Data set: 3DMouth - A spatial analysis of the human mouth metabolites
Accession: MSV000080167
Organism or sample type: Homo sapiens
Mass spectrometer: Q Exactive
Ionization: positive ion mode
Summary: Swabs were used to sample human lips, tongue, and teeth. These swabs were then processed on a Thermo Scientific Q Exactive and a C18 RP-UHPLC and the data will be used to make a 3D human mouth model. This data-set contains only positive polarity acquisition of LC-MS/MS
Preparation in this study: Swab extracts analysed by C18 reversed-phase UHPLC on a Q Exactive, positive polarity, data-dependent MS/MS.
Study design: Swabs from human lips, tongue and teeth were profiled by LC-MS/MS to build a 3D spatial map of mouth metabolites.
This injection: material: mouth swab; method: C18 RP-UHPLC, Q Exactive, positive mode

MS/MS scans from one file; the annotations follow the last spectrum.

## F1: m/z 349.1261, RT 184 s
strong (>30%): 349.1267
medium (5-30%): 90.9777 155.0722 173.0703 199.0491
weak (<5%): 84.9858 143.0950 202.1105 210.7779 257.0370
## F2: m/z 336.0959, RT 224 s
strong (>30%): 199.0471 [C9H8N2NaO2+] 336.0956 [C16H15N3NaO4+ (precursor)]
weak (<5%): 173.0698
## F3: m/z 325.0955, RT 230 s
strong (>30%): 108.0446 [C6H6NO+] 142.0611 [C5H8N3O2+] 151.0867 [C8H11N2O+] 156.0113 [C6H6NO2S+] 325.0962 [C13H17N4O4S+ (precursor)]
medium (5-30%): 86.0978 [C5H12N+] 92.0507 [C6H6N+] 111.0453 [C6H7O2+] 155.0723 [C8H11O3+] 157.0159 170.0946 217.1093 [C11H13N4O+] 233.1671 297.0710
## F4: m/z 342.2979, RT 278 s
strong (>30%): 240.2319 [C15H30NO+] 342.2999 [C20H40NO3+ (precursor)]
medium (5-30%): 166.1614 [C11H20N+] 240.2097 241.2395 278.2837 [C19H36N+ loss of CH2O2 + H2O] 279.2917 324.2889 [C20H38NO2+ loss of H2O] 325.2995
## F5: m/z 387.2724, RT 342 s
strong (>30%): 155.0701 387.2711 [C19H40NaO6+ (precursor)]
medium (5-30%): 111.0444 [C6H7O2+] 118.0878 173.0808 217.1070 [C8H18NaO5+] 270.3148
weak (<5%): 83.0502 [C5H7O+] 101.0608 [C5H9O2+] 127.0760 271.3229 345.1588
## F6: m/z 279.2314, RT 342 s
strong (>30%): 81.0705 [C6H9+] 85.1026 [C6H13+] 95.0860 [C7H11+] 109.1015 [C8H13+] 113.0963 [C7H13O+] 133.0648 [C9H9O+] 133.1028 [C10H13+] 149.0233 173.0810 279.2318 [C18H31O2+ (precursor)]
medium (5-30%): 93.0713 [C7H9+] 121.1029 [C9H13+] 135.1170 [C10H15+] 219.0800
## F7: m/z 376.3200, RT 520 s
strong (>30%): 110.0617 [C6H8NO+] 376.3207 [C24H42NO2+ (precursor)]
weak (<5%): 89.0608 89.8803 95.0868 [C7H11+] 95.9187 109.1028 [C8H13+] 111.0645 201.0652 353.1817
## F8: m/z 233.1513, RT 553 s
strong (>30%): 188.0918 [C9H10N5+ loss of C2H7N]
medium (5-30%): 109.0776 [C6H9N2+] 110.0716 [C5H8N3+] 111.0934 [C6H11N2+] 112.0872 [C5H10N3+] 124.0886 [C6H10N3+] 149.0842 [C7H9N4+ loss of C4H8N2] 150.1045 [C8H12N3+ loss of C3H5N3] 151.0998 [C7H11N4+ loss of C4H6N2] 155.0703 173.0811 [C9H9N4+ loss of C2H8N2] 175.1003 [C9H11N4+ loss of C2H6N2] 192.1246 [C9H14N5+ loss of C2H3N] 233.1516 [C11H17N6+ (precursor)]
## F9: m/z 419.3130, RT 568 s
strong (>30%): 85.1017 [C6H13+] 149.0234 [C8H5O3+]
medium (5-30%): 89.0602 150.0285 151.0988 284.8183 357.2159 373.3518
weak (<5%): 86.1053 127.1493
## F10: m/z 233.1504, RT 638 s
strong (>30%): 110.0715 [C5H8N3+] 112.0874 [C5H10N3+] 124.0872 [C6H10N3+] 151.0997 [C7H11N4+ loss of C4H6N2] 188.0917 [C9H10N5+ loss of C2H7N] 233.1514 [C11H17N6+ (precursor)]
medium (5-30%): 95.0618 [C5H7N2+] 109.0776 [C6H9N2+] 122.0715 [C6H8N3+] 136.0870 [C7H10N3+ loss of C4H7N3] 150.1046 [C8H12N3+ loss of C3H5N3] 175.1004 191.1289 [C10H15N4+ loss of CH2N2] 216.1277
## F11: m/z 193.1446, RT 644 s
strong (>30%): 83.0609 [C4H7N2+] 97.0765 [C5H9N2+ loss of C5H8N2] 109.0763 [C6H9N2+ loss of C4H8N2] 110.0716 [C5H8N3+ loss of C5H9N] 111.0919 [C6H11N2+ loss of C4H6N2] 112.0872 [C5H10N3+ loss of C5H7N] 124.0870 [C6H10N3+ loss of C4H7N] 136.0869 [C7H10N3+ loss of C3H7N] 149.0841 [C7H9N4+ loss of C3H8] 150.1045 [C8H12N3+ loss of C2H5N] 151.0997 [C7H11N4+ loss of C3H6] 153.1132 [C7H13N4+ loss of C3H4] 177.1159 [C9H13N4+ loss of CH4] 193.1473 [C10H17N4+ (precursor)]

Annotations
F1 (349.1261): Not annotated.
F2 (336.0959): Ion C16H15N3NaO4+, likely [M+Na]+ of C16H15N3O4; structure open.
F3 (325.0955): Ion C13H17N4O4S+, likely [M+H]+ of C13H16N4O4S; structure open. Likely class: Benzene and substituted derivatives.
Possible structures for C13H16N4O4S [M+H]+ (probability): CCOc1nc(NS(=O)(=O)c2ccc(N)cc2)cc(OC)n1 (in silico) 0.09 | CCOc1cc(NS(=O)(=O)c2ccc(N)cc2)nc(OC)n1 (in silico) 0.05 | CCOc1cc(OC)nc(NS(=O)(=O)c2ccc(N)cc2)n1 (in silico) 0.03 | not listed 0.83
F4 (342.2979): Best formula C20H39NO3 as [M+H]+; not identified further.
F5 (387.2724): Ion C19H40NaO6+, likely [M+Na]+ of C19H40O6; structure open. Likely class: Organooxygen compounds. Another ion of the same compound would help confirm this.
F6 (279.2314): Composition C18H31O2+; not identified further.
F7 (376.3200): Ion C24H42NO2+, likely [M+H]+ of C24H41NO2; structure open.
Possible structures for C24H41NO2 [M+H]+ (probability): N-(4-Hydroxyphenyl)stearamide, CCCCCCCCCCCCCCCCCC(=O)Nc1ccc(O)cc1 0.17 | N-(2-hydroxyphenyl)octadecanamide, CCCCCCCCCCCCCCCCCC(=O)Nc1ccccc1O 0.09 | not listed 0.74
F8 (233.1513): Composition C11H17N6+; not identified further. Another ion of the same compound would help confirm this.
F9 (419.3130): Ion C26H43O4+, likely [M+H]+ of C26H42O4; structure open.
Possible structures for C26H42O4 [M+H]+ (probability): Diisononyl phthalate, CC(C)CCCCCCOC(=O)c1ccccc1C(=O)OCCCCCCC(C)C 0.36 | not listed 0.64
F10 (233.1504): Composition C11H17N6+; not identified further. Another ion of the same compound would help confirm this.
F11 (193.1446): Ion formula probably C10H17N4+.
